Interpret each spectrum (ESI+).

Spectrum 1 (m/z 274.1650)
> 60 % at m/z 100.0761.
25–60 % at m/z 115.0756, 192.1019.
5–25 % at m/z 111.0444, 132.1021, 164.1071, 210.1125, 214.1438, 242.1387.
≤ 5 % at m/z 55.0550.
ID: C13H24NO5+; most likely C13H23NO5 as [M+H]+. No structure assigned. Class: Fatty Acyls. Estimated probability 0.99. Observed at 279 s.
Fragment ions: 100.0761: C5H10NO+; 111.0444: C6H7O2+; 115.0756: C6H11O2+; 132.1021: C6H14NO2+; 164.1071: C10H14NO+; 192.1019: C11H14NO2+ (C2H10O3 lost); 210.1125: C11H16NO3+ (C2H8O2 lost); 214.1438: C11H20NO3+ (C2H4O2 lost); 242.1387: C12H20NO4+ (CH4O lost)

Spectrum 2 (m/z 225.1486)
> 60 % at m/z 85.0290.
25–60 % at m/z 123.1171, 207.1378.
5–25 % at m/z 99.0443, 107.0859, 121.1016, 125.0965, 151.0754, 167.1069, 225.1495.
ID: Ion formula C13H21O3+; adduct and structure open. Estimated probability 1.00. Observed at 264 s.
Fragment ions: 85.0290: C4H5O2+; 99.0443: C5H7O2+; 107.0859: C8H11+; 121.1016: C9H13+; 123.1171: C9H15+; 125.0965: C8H13O+; 151.0754: C9H11O2+ (C4H10O lost); 167.1069: C10H15O2+ (C3H6O lost); 207.1378: C13H19O2+ (H2O lost); 225.1495: C13H21O3+ (precursor)

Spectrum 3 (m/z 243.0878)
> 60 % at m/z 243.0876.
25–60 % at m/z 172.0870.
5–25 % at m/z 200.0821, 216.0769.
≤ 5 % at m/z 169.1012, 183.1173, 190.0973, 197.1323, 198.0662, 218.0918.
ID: [M+H]+, C12H10N4O2, Cc1cc2nc3nc(O)nc(O)c3nc2cc1C, lumichrome [level 2]. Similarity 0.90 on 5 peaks. Observed at 274 s.
Fragment ions: 172.0870: C10H10N3+ (C2HNO2 lost); 198.0662: C11H8N3O+ (CH3NO lost); 200.0821: C11H10N3O+ (HNCO lost); 216.0769: C11H10N3O2+ (HCN lost); 243.0876: C12H11N4O2+ (precursor)

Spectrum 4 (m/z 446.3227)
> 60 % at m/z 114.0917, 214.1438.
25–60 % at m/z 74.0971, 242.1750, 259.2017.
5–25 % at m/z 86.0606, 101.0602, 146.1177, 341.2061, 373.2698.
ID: Ion formula C22H44N3O6+; adduct and structure open. Another ion of the same compound would help confirm this. Estimated probability 0.93. Observed at 280 s.
Fragment ions: 74.0971: C4H12N+; 86.0606: C4H8NO+; 101.0602: C5H9O2+; 114.0917: C6H12NO+; 146.1177: C7H16NO2+; 214.1438: C11H20NO3+; 242.1750: C13H24NO3+; 259.2017: C13H27N2O3+

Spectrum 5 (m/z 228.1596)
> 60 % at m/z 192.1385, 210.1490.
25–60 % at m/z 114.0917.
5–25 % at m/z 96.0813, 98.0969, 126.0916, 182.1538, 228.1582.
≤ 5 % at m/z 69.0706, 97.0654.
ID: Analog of swainsonine (OC1CN2CCCC(O)C2C1O); mass difference +54.0470, +C4H6. Formula C12H21NO3, [M+H]+. The formula is firmer than the structure. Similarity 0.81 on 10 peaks. Observed at 281 s.
Fragment ions: 69.0706: C5H9+; 96.0813: C6H10N+; 97.0654: C6H9O+; 114.0917: C6H12NO+; 182.1538: C11H20NO+ (CH2O2 lost); 192.1385: C12H18NO+ (2 H2O lost); 210.1490: C12H20NO2+ (H2O lost); 228.1582: C12H22NO3+ (precursor)

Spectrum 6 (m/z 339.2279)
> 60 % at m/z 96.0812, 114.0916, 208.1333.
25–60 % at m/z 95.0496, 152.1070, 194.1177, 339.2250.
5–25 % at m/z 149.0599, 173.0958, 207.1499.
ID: Ion formula C18H31N2O4+; adduct and structure open. Estimated probability 0.99. Observed at 284 s.
Fragment ions: 95.0496: C6H7O+; 96.0812: C6H10N+; 114.0916: C6H12NO+; 149.0599: C9H9O2+; 152.1070: C9H14NO+; 173.0958: C12H13O+; 194.1177: C11H16NO2+; 207.1499: C12H19N2O+; 208.1333: C12H18NO2+

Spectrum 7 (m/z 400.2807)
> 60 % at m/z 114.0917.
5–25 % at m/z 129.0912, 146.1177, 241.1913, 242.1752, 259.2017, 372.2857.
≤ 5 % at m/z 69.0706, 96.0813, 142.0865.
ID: C20H38N3O5+; most likely C20H37N3O5 as [M+H]+. No structure assigned. Estimated probability 0.98. Observed at 279 s.
Chance of each structure for C20H37N3O5 [M+H]+: 17% COC(=O)CCCCCNC(=O)CCCCCNC(=O)CCCCCNC=O (in silico); 83% not listed
Fragment ions: 69.0706: C5H9+; 96.0813: C6H10N+; 114.0917: C6H12NO+; 129.0912: C7H13O2+; 146.1177: C7H16NO2+; 241.1913: C13H25N2O2+; 242.1752: C13H24NO3+; 259.2017: C13H27N2O3+

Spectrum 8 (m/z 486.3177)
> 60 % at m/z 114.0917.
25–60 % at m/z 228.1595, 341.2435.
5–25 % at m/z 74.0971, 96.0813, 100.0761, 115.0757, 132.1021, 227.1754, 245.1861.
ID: Ion formula C24H44N3O7+; adduct and structure open. Class: Carboxylic acids and derivatives. Possibly formed in the source. Estimated probability 0.99. Observed at 279 s.
Fragment ions: 74.0971: C4H12N+; 96.0813: C6H10N+; 100.0761: C5H10NO+; 114.0917: C6H12NO+; 115.0757: C6H11O2+; 132.1021: C6H14NO2+; 227.1754: C12H23N2O2+; 228.1595: C12H22NO3+; 245.1861: C12H25N2O3+

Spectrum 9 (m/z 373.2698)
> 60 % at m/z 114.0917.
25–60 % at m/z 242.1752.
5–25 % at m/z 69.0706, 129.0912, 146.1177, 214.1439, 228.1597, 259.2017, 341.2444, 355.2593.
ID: C19H37N2O5+; most likely C19H36N2O5 as [M+H]+. No structure assigned. Class: Fatty Acyls. Estimated probability 1.00. Observed at 282 s.
Fragment ions: 69.0706: C5H9+; 114.0917: C6H12NO+; 129.0912: C7H13O2+; 146.1177: C7H16NO2+; 214.1439: C11H20NO3+; 228.1597: C12H22NO3+; 242.1752: C13H24NO3+; 259.2017: C13H27N2O3+; 341.2444: C18H33N2O4+ (CH4O lost)

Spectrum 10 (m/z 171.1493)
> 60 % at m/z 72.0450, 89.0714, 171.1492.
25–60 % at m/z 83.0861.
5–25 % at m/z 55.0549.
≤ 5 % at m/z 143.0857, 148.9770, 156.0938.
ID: C9H19N2O+; most likely C9H18N2O as [M+H]+. No structure assigned. Estimated probability 0.90. Observed at 283 s.
Chance of each structure for C9H18N2O [M+H]+: 14% 3-Cyclohexyl-1,1-dimethylurea, CN(C)C(=O)NC1CCCCC1; 86% not listed
Fragment ions: 55.0549: C4H7+; 72.0450: C3H6NO+ (C6H13N lost); 83.0861: C6H11+ (C3H8N2O lost); 89.0714: C3H9N2O+ (C6H10 lost); 171.1492: C9H19N2O+ (precursor)

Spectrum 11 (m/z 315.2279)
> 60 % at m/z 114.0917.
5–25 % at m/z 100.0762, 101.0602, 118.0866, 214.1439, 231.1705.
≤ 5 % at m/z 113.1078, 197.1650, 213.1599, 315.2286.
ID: C16H31N2O4+; most likely C16H30N2O4 as [M+H]+. No structure assigned. Estimated probability 0.99. Observed at 267 s.
Fragment ions: 100.0762: C5H10NO+; 101.0602: C5H9O2+; 114.0917: C6H12NO+; 118.0866: C5H12NO2+; 214.1439: C11H20NO3+; 231.1705: C11H23N2O3+ (C5H8O lost); 315.2286: C16H31N2O4+ (precursor)

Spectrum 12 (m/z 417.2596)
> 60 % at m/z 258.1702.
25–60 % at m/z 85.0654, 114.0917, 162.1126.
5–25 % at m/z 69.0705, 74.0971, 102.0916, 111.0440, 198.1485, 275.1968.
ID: Ion formula C20H37N2O7+; adduct and structure open. Estimated probability 0.96. Observed at 270 s.
Fragment ions: 69.0705: C5H9+; 74.0971: C4H12N+; 85.0654: C5H9O+; 102.0916: C5H12NO+; 111.0440: C6H7O2+; 114.0917: C6H12NO+; 162.1126: C7H16NO3+; 258.1702: C13H24NO4+; 275.1968: C13H27N2O4+

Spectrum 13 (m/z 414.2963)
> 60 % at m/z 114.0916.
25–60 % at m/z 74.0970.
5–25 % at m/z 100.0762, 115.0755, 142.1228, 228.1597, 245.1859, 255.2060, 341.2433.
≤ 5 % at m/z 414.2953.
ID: C21H40N3O5+; most likely C21H39N3O5 as [M+H]+. No structure assigned. Estimated probability 0.95. Observed at 278 s.
Fragment ions: 74.0970: C4H12N+; 100.0762: C5H10NO+; 114.0916: C6H12NO+; 115.0755: C6H11O2+; 142.1228: C8H16NO+; 228.1597: C12H22NO3+; 414.2953: C21H40N3O5+ (precursor)

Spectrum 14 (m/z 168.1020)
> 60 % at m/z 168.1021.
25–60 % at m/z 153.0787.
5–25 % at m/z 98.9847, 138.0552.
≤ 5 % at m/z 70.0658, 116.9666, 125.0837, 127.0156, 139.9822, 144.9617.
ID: Ion formula C9H14NO2+; adduct and structure open. Estimated probability 0.99. Observed at 267 s.
Fragment ions: 70.0658: C4H8N+ (C5H6O2 lost); 138.0552: C7H8NO2+ (C2H6 lost); 153.0787: C8H11NO2+•; 168.1021: C9H14NO2+ (precursor)

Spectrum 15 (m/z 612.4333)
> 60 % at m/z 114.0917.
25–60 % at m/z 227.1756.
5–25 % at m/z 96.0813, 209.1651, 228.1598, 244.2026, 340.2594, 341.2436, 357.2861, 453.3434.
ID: C31H58N5O7+; most likely C31H57N5O7 as [M+H]+. No structure assigned. Estimated probability 0.98. Observed at 285 s.
Chance of each structure for C31H57N5O7 [M+H]+: 10% COC(=O)CCCCC(=O)NCCCCCC(=O)NCCCCCC(=O)NCCCCCC(=O)NCCCCCC(N)=O (in silico); 90% not listed
Fragment ions: 96.0813: C6H10N+; 114.0917: C6H12NO+; 209.1651: C12H21N2O+; 227.1756: C12H23N2O2+; 228.1598: C12H22NO3+; 244.2026: C12H26N3O2+

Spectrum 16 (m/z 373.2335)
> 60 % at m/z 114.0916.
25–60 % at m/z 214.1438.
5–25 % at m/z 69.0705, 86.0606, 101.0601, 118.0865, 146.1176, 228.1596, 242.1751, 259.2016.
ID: C18H33N2O6+; most likely C18H32N2O6 as [M+H]+. No structure assigned. Estimated probability 0.99. Observed at 280 s.
Fragment ions: 69.0705: C5H9+; 86.0606: C4H8NO+; 101.0601: C5H9O2+; 114.0916: C6H12NO+; 118.0865: C5H12NO2+; 146.1176: C7H16NO2+; 214.1438: C11H20NO3+; 228.1596: C12H22NO3+; 242.1751: C13H24NO3+; 259.2016: C13H27N2O3+

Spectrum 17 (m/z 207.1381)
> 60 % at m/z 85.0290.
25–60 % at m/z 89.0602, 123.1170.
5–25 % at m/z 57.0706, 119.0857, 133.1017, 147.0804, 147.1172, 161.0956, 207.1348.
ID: Ion formula C13H19O2+; adduct and structure open. Estimated probability 1.00. Observed at 264 s.
Fragment ions: 57.0706: C4H9+; 85.0290: C4H5O2+; 119.0857: C9H11+ (C4H8O2 lost); 123.1170: C9H15+ (C4H4O2 lost); 133.1017: C10H13+ (C3H6O2 lost); 147.0804: C10H11O+ (C3H8O lost); 147.1172: C11H15+ (C2H4O2 lost)

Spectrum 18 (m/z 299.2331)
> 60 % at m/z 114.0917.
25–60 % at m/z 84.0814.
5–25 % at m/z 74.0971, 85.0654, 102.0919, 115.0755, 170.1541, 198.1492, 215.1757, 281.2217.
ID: C16H31N2O3+; most likely C16H30N2O3 as [M+H]+. No structure assigned. Estimated probability 0.95. Observed at 274 s.
Fragment ions: 74.0971: C4H12N+; 84.0814: C5H10N+; 85.0654: C5H9O+; 102.0919: C5H12NO+; 114.0917: C6H12NO+; 115.0755: C6H11O2+; 170.1541: C10H20NO+; 198.1492: C11H20NO2+; 215.1757: C11H23N2O2+ (C5H8O lost)

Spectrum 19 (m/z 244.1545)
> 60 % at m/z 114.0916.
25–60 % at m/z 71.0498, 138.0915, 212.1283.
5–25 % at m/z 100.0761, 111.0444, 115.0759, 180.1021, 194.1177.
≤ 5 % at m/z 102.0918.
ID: Ion formula C12H22NO4+; adduct and structure open. Estimated probability 1.00. Observed at 272 s.
Fragment ions: 71.0498: C4H7O+; 100.0761: C5H10NO+; 102.0918: C5H12NO+; 111.0444: C6H7O2+; 114.0916: C6H12NO+; 115.0759: C6H11O2+; 138.0915: C8H12NO+; 180.1021: C10H14NO2+ (C2H8O2 lost); 194.1177: C11H16NO2+ (CH6O2 lost); 212.1283: C11H18NO3+ (CH4O lost)

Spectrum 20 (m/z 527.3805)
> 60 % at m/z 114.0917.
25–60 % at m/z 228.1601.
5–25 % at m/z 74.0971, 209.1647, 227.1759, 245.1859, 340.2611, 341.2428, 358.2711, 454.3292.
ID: C27H51N4O6+; most likely C27H50N4O6 as [M+H]+. No structure assigned. Estimated probability 0.96. Observed at 277 s.
Chance of each structure for C27H50N4O6 [M+H]+: 22% CCC(=O)NCCCCCC(=O)NCCCCCC(=O)NCCCCCC(=O)NCCCCCC(=O)O (in silico); 78% not listed
Fragment ions: 74.0971: C4H12N+; 114.0917: C6H12NO+; 209.1647: C12H21N2O+; 227.1759: C12H23N2O2+; 228.1601: C12H22NO3+; 245.1859: C12H25N2O3+; 340.2611: C18H34N3O3+; 358.2711: C18H36N3O4+; 454.3292: C24H44N3O5+ (C3H7NO lost)

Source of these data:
Source given for the study: environmental samples
Acquired on: Q Exactive HF
Preparation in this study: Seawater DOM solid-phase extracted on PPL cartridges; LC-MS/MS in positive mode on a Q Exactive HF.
Run details: method: LC-MS/MS positive mode, Q Exactive HF; material: seawater dissolved organic matter; extract: PPL solid-phase extraction; setting: ocean cast 43
Project: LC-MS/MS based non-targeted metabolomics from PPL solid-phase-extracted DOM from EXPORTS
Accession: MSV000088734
